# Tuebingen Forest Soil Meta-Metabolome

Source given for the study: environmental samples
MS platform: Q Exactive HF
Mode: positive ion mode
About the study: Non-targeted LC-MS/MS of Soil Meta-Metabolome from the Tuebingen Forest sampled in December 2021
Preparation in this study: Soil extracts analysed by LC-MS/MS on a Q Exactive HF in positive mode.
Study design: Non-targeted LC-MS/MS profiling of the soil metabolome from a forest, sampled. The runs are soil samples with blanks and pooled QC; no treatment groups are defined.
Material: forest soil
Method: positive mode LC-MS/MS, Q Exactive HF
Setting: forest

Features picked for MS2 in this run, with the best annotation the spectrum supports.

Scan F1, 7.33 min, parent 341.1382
67.0549 4 C5H7+
69.0704 4 C5H9+
74.0970 4
81.0704 7 C6H9+
93.0703 4
95.0859 9 C7H11+
107.0858 5 C8H11+
109.1014 7 C8H13+
121.1013 5
137.0596 69 C8H9O2+
138.0631 7
147.0440 6 C9H7O2+
173.0959 4
175.0752 9 C11H11O2+
185.0961 4 C13H13O+
187.0754 5 C12H11O2+
189.0908 5 C12H13O2+
191.1792 5
201.0909 100 C13H13O2+
202.0944 12
213.0910 12 C14H13O2+
227.1064 31 C15H15O2+
228.1102 5
241.1583 12 C17H21O+ (loss of C3O4)
283.1692 19
284.1728 4
291.1010 4 C19H15O3+ (loss of CH6O2)
295.1319 4
What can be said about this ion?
Composition C20H21O5+; not identified further.

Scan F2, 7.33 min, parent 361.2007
74.0970 11
81.0704 2
95.0859 2
107.0858 3
121.1012 2
133.1011 2
201.0908 100 C13H13O2+
202.0942 16
213.0909 10 C14H13O2+
213.1255 2
227.1064 24 C15H15O2+
228.1098 4
241.1584 13 C17H21O+
242.1619 3
255.1740 2
283.1689 20 C19H23O2+ (loss of C2H6O3)
284.1725 5
301.1791 5 C19H25O3+ (loss of C2H4O2)
343.1897 60 C21H27O4+ (loss of H2O)
344.1933 16
345.1997 3
Which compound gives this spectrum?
Likely formula C21H28O5 ([M+H]+, ion C21H29O5+). Class: Prenol lipids.
Possible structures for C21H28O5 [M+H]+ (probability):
COC(=O)C1(C)CCCC2(C)c3ccc(C(C)(C)OO)cc3C(=O)CC12: 0.07
COC(=O)C1(C)CCCC2(C)c3cc(OC)cc(CCO)c3C(=O)CC12: 0.05
something else: 0.88

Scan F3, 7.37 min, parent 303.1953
69.0705 49 C5H9+
81.0704 73 C6H9+
85.0653 37
93.0703 56 C7H9+
95.0859 98 C7H11+
105.0702 48 C8H9+
107.0858 100 C8H11+
109.1014 81 C8H13+
119.0857 68 C9H11+
121.1013 74
123.1169 50 C9H15+
133.1012 59
135.1168 45
145.1011 46
147.1169 56
149.0960 47
149.1324 33
159.1168 47
161.1323 36 C12H17+
173.1324 53
175.0754 41
187.1481 38 C14H19+
191.1792 33
243.1742 33
257.1179 35
257.1896 33 C18H25O+ (loss of CH2O2)
285.1848 58 C19H25O2+ (loss of H2O)
303.1949 81 precursor
Annotation?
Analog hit: 7-hydroxy-10-(hydroxymethyl)-4,8,11,15-tetramethylbicyclo[11.2.0]pentadeca-4,8,14-trien-6-one | CC1=CC(=O)C(O)C(C)=CC(CO)C(C)CC2C=C(C)C2CC1 | [M+H-H2O]+ | delta +1.9793 | +O -CH2. That gives C19H27O3+. The formula is firmer than the structure.

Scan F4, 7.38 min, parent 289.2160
69.0705 31 C5H9+
71.0497 32 C4H7O+
81.0704 51 C6H9+
93.0703 43 C7H9+
95.0859 60 C7H11+
99.0444 45 C5H7O2+
105.0702 39 C8H9+
107.0858 52 C8H11+
109.1014 61 C8H13+
119.0857 44 C9H11+
121.1013 79
123.0806 36 C8H11O+
131.0856 30
133.1012 59
135.1168 35
145.1012 41
147.1169 37
159.1168 37
161.0598 32 C10H9O2+
161.1325 31 C12H17+
173.1325 100
175.1481 53 C13H19+
185.1324 38 C14H17+
187.1482 31 C14H19+
199.1481 30 C15H19+ (loss of C4H10O2)
208.0158 46
243.2098 35
289.2151 36 precursor
What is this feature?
Composition C19H29O2+; not identified further.

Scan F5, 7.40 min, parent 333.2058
81.0704 21 C6H9+
93.0703 18 C7H9+
95.0859 27 C7H11+
105.0702 16 C8H9+
107.0858 35 C8H11+
109.1015 31 C8H13+
119.0857 17 C9H11+
121.1013 38
133.1012 25
145.1012 19
147.1168 17
149.0962 16
159.1170 19
165.0910 34 C10H13O2+
173.1322 18
179.1065 16 C11H15O2+
197.1339 17
199.1481 17 C15H19+
213.1274 47 C15H17O+
253.1947 16 C19H25+ (loss of CH4O4)
269.1897 100 C19H25O+ (loss of CH2O2 + H2O)
270.1932 22
271.2053 30 C19H27O+ (loss of CH2O3)
287.2003 63 C19H27O2+ (loss of CH2O2)
288.2036 17
315.1953 28 C20H27O3+ (loss of H2O)
317.2108 23
333.2057 57 precursor
Best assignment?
Composition C20H29O4+; not identified further.

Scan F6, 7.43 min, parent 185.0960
81.0704 3 C6H9+
91.0546 4 C7H7+ (loss of C6H6O)
93.0701 3 C7H9+ (loss of C6H4O)
105.0703 4 C8H9+ (loss of C5H4O)
115.0544 6 C9H7+ (loss of C4H6O)
117.0701 15 C9H9+ (loss of C4H4O)
119.0854 3 C9H11+ (loss of C4H2O)
128.0621 8 C10H8+•
129.0699 56 C10H9+ (loss of C3H4O)
130.0731 6
131.0856 11
141.0697 4 C11H9+ (loss of C2H4O)
142.0777 24 C11H10+•
143.0855 14 C11H11+ (loss of C2H2O)
144.0566 3
144.0913 3
145.0647 9 C10H9O+ (loss of C3H4)
145.1011 19
157.0647 5 C11H9O+ (loss of C2H4)
157.1011 24
158.1048 4
159.0807 7 C11H11O+ (loss of C2H2)
159.1168 12
164.9847 2
170.1088 5
172.0517 5
172.0885 4
185.0959 100 precursor
What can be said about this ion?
Composition C13H13O+; not identified further.

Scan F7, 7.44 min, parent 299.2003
69.0705 14 C5H9+
81.0704 16 C6H9+
93.0703 12 C7H9+
95.0859 22 C7H11+
105.0702 13 C8H9+
107.0858 17 C8H11+
109.1014 25 C8H13+
119.0856 13 C9H11+
121.1013 20
123.1169 12 C9H15+
131.0856 18
133.1012 26
145.1011 52
147.1168 17
155.0854 14 C12H11+
157.1012 11
159.1167 17
167.0338 61
171.0804 13 C12H11O+
171.1166 16
197.1323 16 C15H17+
211.1479 15 C16H19+ (loss of C4H8O2)
213.1272 100 C15H17O+ (loss of C5H10O)
214.1307 14
253.1953 24 C19H25+ (loss of CH2O2)
255.1747 58 C18H23O+ (loss of C2H4O)
255.2102 12 C19H27+ (loss of CO2)
299.2013 58 precursor
What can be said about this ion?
Composition C20H27O2+; not identified further.

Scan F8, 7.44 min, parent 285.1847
59.0498 30 C3H7O+
69.0705 27 C5H9+
81.0704 59 C6H9+
93.0703 33 C7H9+
95.0859 50 C7H11+
105.0702 36 C8H9+
107.0858 43 C8H11+
109.1014 47 C8H13+
119.0856 40 C9H11+
121.1013 30
123.0806 32 C8H11O+
131.0855 42
133.1012 46
137.0960 31 C9H13O+
143.0855 34 C11H11+
145.1012 64
147.1167 30
157.1011 35
159.1167 48
171.0805 40 C12H11O+
171.1166 36
173.1323 26
183.1167 26 C14H15+
185.1325 35 C14H17+
203.1067 28 C13H15O2+ (loss of C6H10)
227.1427 38 C16H19O+ (loss of C3H6O)
269.1893 38
285.1844 100 precursor
Identity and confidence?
Composition C19H25O2+; not identified further. Class: Prenol lipids.

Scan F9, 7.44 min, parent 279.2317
55.0549 19 C4H7+
57.0341 14 C3H5O+
67.0548 71 C5H7+
69.0705 41 C5H9+
71.0497 14 C4H7O+
79.0548 20 C6H7+
81.0704 100 C6H9+
83.0860 18 C6H11+
93.0703 36 C7H9+
95.0859 88 C7H11+
97.0652 12 C6H9O+
97.1015 12 C7H13+
99.0807 18 C6H11O+
105.0701 10 C8H9+
107.0494 13 C7H7O+
107.0858 26 C8H11+
109.1014 51 C8H13+
119.0857 12 C9H11+
121.1013 33
123.1169 25 C9H15+
133.1012 13
135.1168 20
147.1168 12
161.1325 11 C12H17+
195.1168 32
221.1324 17
261.2209 20 C18H29O+ (loss of H2O)
279.2316 29 precursor
Annotation?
Composition C18H31O2+; not identified further. Class: Fatty Acyls.

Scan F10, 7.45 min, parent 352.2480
74.0970 11
81.0704 5 C6H9+
93.0703 3
95.0859 7 C7H11+
105.0701 3
107.0858 5 C8H11+
109.1014 5 C8H13+
119.0857 4 C9H11+
121.1013 4
131.0856 5
133.1011 4
145.1011 6
147.1167 12
157.1011 4
159.1167 11
161.1324 4 C12H17+
171.1167 7
173.1323 7
183.1168 3
197.1324 5
211.1478 3
225.1635 3
227.1793 11 C17H23+
243.2104 5 C18H27+
253.1946 18 C19H25+ (loss of CH9NO4)
254.1996 6
271.2052 100 C19H27O+ (loss of CH7NO3)
272.2086 24
Annotation?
Likely formula C20H30O4 ([M+NH4]+, ion C20H34NO4+).
Possible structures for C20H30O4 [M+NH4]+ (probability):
CC12CCC3(C1)C(=O)CC1C(C)(C(=O)O)CCCC1(C)C3C(O)C2: 0.06
CC12CCOC1C1C(=O)CC3C(C)(C(=O)O)CCCC3(C)C1CC2: 0.05
something else: 0.89

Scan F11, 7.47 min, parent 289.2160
67.0548 12 C5H7+
69.0704 19 C5H9+
81.0704 30 C6H9+
83.0860 12 C6H11+
93.0703 28 C7H9+
95.0859 36 C7H11+
97.0651 14 C6H9O+
97.1015 14
105.0702 16 C8H9+
107.0858 38 C8H11+
109.1014 28 C8H13+
119.0856 19 C9H11+
121.1013 30
123.1169 13 C9H15+
133.1011 23
135.1167 26
145.1011 17
147.1167 21
149.0960 14
149.1324 30 C11H17+
159.1168 18
161.1324 13 C12H17+
163.1116 38 C11H15O+
165.1273 13 C11H17O+
173.1324 12
215.1429 30 C15H19O+ (loss of C4H10O)
271.2052 47 C19H27O+ (loss of H2O)
289.2156 100 precursor
Identity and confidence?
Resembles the [M+H-H2O]+ spectrum of a known compound (CC(C=O)=CCCC(C)C1CCC(C)C12CC=C(C)C(O)C2, m/z 287.2369); the precursor differs by +O -CH2. That gives C19H29O2+. The scaffold is a hypothesis.

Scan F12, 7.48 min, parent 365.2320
69.0705 19 C5H9+
74.0970 54
81.0704 28 C6H9+
93.0704 22 C7H9+
95.0859 43 C7H11+
105.0701 17 C8H9+
107.0858 35 C8H11+
109.1014 100 C8H13+
119.0858 23 C9H11+
121.1014 27
131.0858 14
133.1012 27
135.0804 16 C9H11O+
135.1169 16
137.0598 15 C8H9O2+
145.1012 21
147.0439 26 C9H7O2+
147.1168 25
149.0960 14
159.1168 23
163.1118 14 C11H15O+
171.1168 17
173.1322 19
177.1275 16 C12H17O+
197.1329 14 C15H17+
271.2049 19 C19H27O+ (loss of C2H6O4)
287.2006 17 C19H27O2+ (loss of C2H6O3)
305.2114 47 C19H29O3+ (loss of C2H4O2)
Annotation?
Composition C21H33O5+; not identified further.

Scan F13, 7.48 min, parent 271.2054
69.0705 31 C5H9+
71.0497 81 C4H7O+
81.0704 58 C6H9+
93.0703 31 C7H9+
95.0859 62 C7H11+
105.0702 45 C8H9+
107.0858 42 C8H11+
109.1014 52 C8H13+
119.0857 47 C9H11+
121.1013 32
131.0856 40
133.1012 40
143.0854 69 C11H11+
145.1012 60
147.1167 64
157.1012 43
159.1168 76
161.1326 29 C12H17+
171.1167 43
173.1324 74
185.1324 38 C14H17+ (loss of C5H10O)
187.1479 30 C14H19+ (loss of C5H8O)
197.1323 54 C15H17+ (loss of C4H10O)
199.1480 90 C15H19+ (loss of C4H8O)
201.1635 28 C15H21+ (loss of C4H6O)
227.1793 36 C17H23+ (loss of C2H4O)
253.1948 41 C19H25+ (loss of H2O)
271.2053 100 precursor
Which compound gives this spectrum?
Composition C19H27O+; not identified further.

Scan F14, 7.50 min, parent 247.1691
67.0548 3
69.0705 3
79.0547 7 C6H7+
81.0704 16 C6H9+
91.0546 6 C7H7+
93.0702 41 C7H9+
94.0735 3
95.0858 9 C7H11+
105.0701 10 C8H9+
107.0857 9 C8H11+
109.1014 4 C8H13+
119.0856 8 C9H11+
121.1012 22
123.1168 3
131.0855 6
133.1011 6
139.1116 10 C9H15O+
145.1011 35
146.1044 5
147.1170 3
159.1167 14
167.1065 8 C10H15O2+ (loss of C6H8)
173.1323 5
191.1059 2
201.1635 100 C15H21+ (loss of CH2O2)
202.1669 18
229.1584 4 C16H21O+ (loss of H2O)
247.1693 15 precursor
What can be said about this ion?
Likely formula C16H22O2 ([M+H]+, ion C16H23O2+).

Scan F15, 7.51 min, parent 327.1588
197.0959 2
211.1115 13 C15H15O+
212.1147 2
221.0956 3
224.0830 3
225.0900 2
238.0986 17 C16H14O2+•
239.1061 45 C16H15O2+ (loss of C4H8O2)
240.1111 11
241.1218 9 C16H17O2+ (loss of C4H6O2)
253.1221 3
253.1582 4 C18H21O+ (loss of C2H2O3)
257.1171 3
266.1299 7
267.1347 2
281.1533 78 C19H21O2+ (loss of CH2O2)
282.1567 18
283.1686 18 C19H23O2+ (loss of CO2)
284.1396 4
284.1723 4
299.1637 100 C19H23O3+ (loss of CO)
300.1672 24
301.1705 3
327.1589 20 precursor
Best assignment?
Composition C20H23O4+; not identified further.
Possible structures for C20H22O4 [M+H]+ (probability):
triptonolide, CC(C)c1ccc2c(c1O)C(=O)CC1C3=C(CCC21C)C(=O)OC3: 0.24
CC(C)C1=CC2=CC3OC(=O)C4(C)CCC=C(C2=C(O)C1=O)C34C: 0.11
CC(C)c1cc2c(cc1O)C1(C)CCCC3(C)C(=O)OC(=C31)C2=O: 0.09
Triptoquinonide, CC(C)C1=CC(=O)C2=C(CCC3C4=C(CCC23C)C(=O)OC4)C1=O: 0.05
something else: 0.51

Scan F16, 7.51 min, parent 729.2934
109.0262 2
195.0626 67 C8H12NaO4+
196.0661 6
213.0731 17 C8H14NaO5+
281.0992 100 C12H18NaO6+
282.1025 16
299.1099 22 C12H20NaO7+
300.1130 3
367.1359 59 C16H24NaO8+
368.1389 12
385.1464 23 C16H26NaO9+
386.1491 4
453.1723 33 C20H30NaO10+
454.1756 8
471.1829 17 C20H32NaO11+
472.1867 4
539.2095 17 C24H36NaO12+
540.2135 6
557.2198 9 C24H38NaO13+
558.2216 3
625.2458 9 C28H42NaO14+
626.2485 3
643.2565 7 C28H44NaO15+ (loss of C4H6O2)
644.2617 3
729.2931 51 precursor
Annotation?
Likely formula C32H50O17 ([M+Na]+, ion C32H50NaO17+). Class: Carboxylic acids and derivatives.
Possible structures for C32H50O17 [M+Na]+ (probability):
CC(O)CC(=O)OC(C)CC(=O)OC(C)CC(=O)OC(C)CC(=O)OC(C)CC(=O)OC(C)CC(=O)OC(C)CC(=O)OC(C)CC(=O)O (in silico): 0.23
something else: 0.77

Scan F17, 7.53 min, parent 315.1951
69.0706 8 C5H9+
81.0704 14 C6H9+
93.0703 10 C7H9+
95.0859 20 C7H11+
107.0859 13 C8H11+
109.1014 17 C8H13+
119.0857 9 C9H11+
121.1014 14
123.1170 9 C9H15+
133.1012 12
135.1168 9
145.1012 12
147.0804 19
147.1168 10
149.0961 16
159.1168 11
161.0960 10 C11H13O+
187.1118 25 C13H15O+
213.1273 48 C15H17O+
227.1429 19 C16H19O+ (loss of C4H8O2)
251.1788 9 C19H23+ (loss of CH2O2 + H2O)
253.1947 9 C19H25+ (loss of CH2O3)
269.1897 100 C19H25O+ (loss of CH2O2)
270.1931 23
271.2044 16
297.1845 9 C20H25O2+ (loss of H2O)
299.2003 11
315.1949 31 precursor
Identity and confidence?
Composition C20H27O3+; not identified further. Class: Prenol lipids.

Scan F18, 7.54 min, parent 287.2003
69.0705 22 C5H9+
81.0704 41 C6H9+
93.0703 27 C7H9+
95.0860 50 C7H11+
105.0702 26 C8H9+
107.0858 42 C8H11+
109.1015 84 C8H13+
119.0858 33 C9H11+
121.1014 31
131.0856 25
133.1012 31
145.1012 35
147.1168 30
149.0962 22
157.1013 24
159.0805 29 C11H11O+
159.1169 39
161.0598 25 C10H9O2+
161.0961 21 C11H13O+
171.1169 25
173.1326 28
185.1326 28 C14H17+
199.1479 21 C15H19+ (loss of C4H8O2)
241.1946 48 C18H25+ (loss of CH2O2)
243.1738 59 C17H23O+ (loss of C2H4O)
269.1898 40 C19H25O+ (loss of H2O)
271.2048 31
287.2000 100 precursor
Annotation?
Composition C19H27O2+; not identified further.

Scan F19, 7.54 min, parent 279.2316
55.0549 19 C4H7+
67.0548 73 C5H7+
69.0704 34 C5H9+
79.0547 21 C6H7+
81.0704 100 C6H9+
83.0860 20 C6H11+
85.0653 12 C5H9O+
93.0703 31 C7H9+
95.0859 88 C7H11+
97.0651 11 C6H9O+
107.0494 13 C7H7O+
107.0858 27 C8H11+
109.1014 50 C8H13+
119.0856 14 C9H11+
121.1013 26
123.1168 20 C9H15+
133.1011 13
135.1168 27
147.1167 15
149.1323 12 C11H17+
161.1324 12 C12H17+
205.0494 12
211.1116 12
238.0985 27
239.1060 39
261.2205 14
266.1296 14
279.2316 32 precursor
Identity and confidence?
Composition C18H31O2+; not identified further. Class: Fatty Acyls.

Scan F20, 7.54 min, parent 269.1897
81.0704 15 C6H9+
93.0703 11 C7H9+
95.0860 20 C7H11+
107.0858 13 C8H11+
109.1015 30 C8H13+
119.0857 12 C9H11+
131.0855 13
133.1012 11
143.0856 15 C11H11+
145.1011 15
157.1012 15
159.1169 16
169.1013 12 C13H13+
171.1169 17
173.1326 12
183.1168 12 C14H15+ (loss of C5H10O)
185.1325 14 C14H17+ (loss of C5H8O)
187.1118 26 C13H15O+ (loss of C6H10)
189.1274 22 C13H17O+ (loss of C6H8)
197.1323 17 C15H17+ (loss of C4H8O)
199.1479 14 C15H19+ (loss of C4H6O)
211.1480 14 C16H19+ (loss of C3H6O)
213.1273 78 C15H17O+ (loss of C4H8)
214.1309 14
225.1638 12 C17H21+ (loss of C2H4O)
227.1428 30 C16H19O+ (loss of C3H6)
251.1792 11 C19H23+ (loss of H2O)
269.1896 100 precursor
Best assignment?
Composition C19H25O+; not identified further.

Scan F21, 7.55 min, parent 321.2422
69.0705 11 C5H9+
71.0497 9 C4H7O+
81.0704 17 C6H9+
93.0703 15 C7H9+
95.0859 33 C7H11+
105.0701 10 C8H9+
107.0858 17 C8H11+
109.1015 25 C8H13+
119.0857 18 C9H11+
121.1013 21
123.1168 8 C9H15+
133.1012 11
135.1168 20
137.0959 10 C9H13O+
145.1011 9
147.0440 12 C9H7O2+
147.1169 10
149.1324 11 C11H17+
159.1168 11
161.1324 8 C12H17+
167.0704 10 C9H11O3+
171.1167 8
173.1324 9
187.1481 10 C14H19+
191.1792 100 C14H23+
192.1828 13
263.1056 8
291.1010 17
Identity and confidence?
Likely formula C20H32O3 ([M+H]+, ion C20H33O3+).

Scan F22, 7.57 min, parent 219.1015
81.0704 21 C6H9+
93.0704 19 C7H9+
95.0859 25 C7H11+
105.0701 24 C8H9+
107.0858 20 C8H11+
109.1014 18
119.0857 25 C9H11+
121.1011 15
129.0700 26 C10H9+ (loss of C3H6O3)
131.0856 42
133.1012 18
141.0699 22 C11H9+ (loss of C2H6O3)
145.1012 14
147.1167 21
157.0648 19 C11H9O+ (loss of C2H6O2)
159.0804 31 C11H11O+ (loss of C2H4O2)
159.1167 22
161.1325 25
169.0644 15 C12H9O+ (loss of CH6O2)
173.1324 15
174.0674 57 C11H10O2+•
175.0746 21 C11H11O2+ (loss of C2H4O)
175.1481 16
189.0908 100 C12H13O2+ (loss of CH2O)
190.0942 15
201.0909 46 C13H13O2+ (loss of H2O)
203.1792 14
219.1010 87 precursor
What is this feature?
Composition C13H15O3+; not identified further.
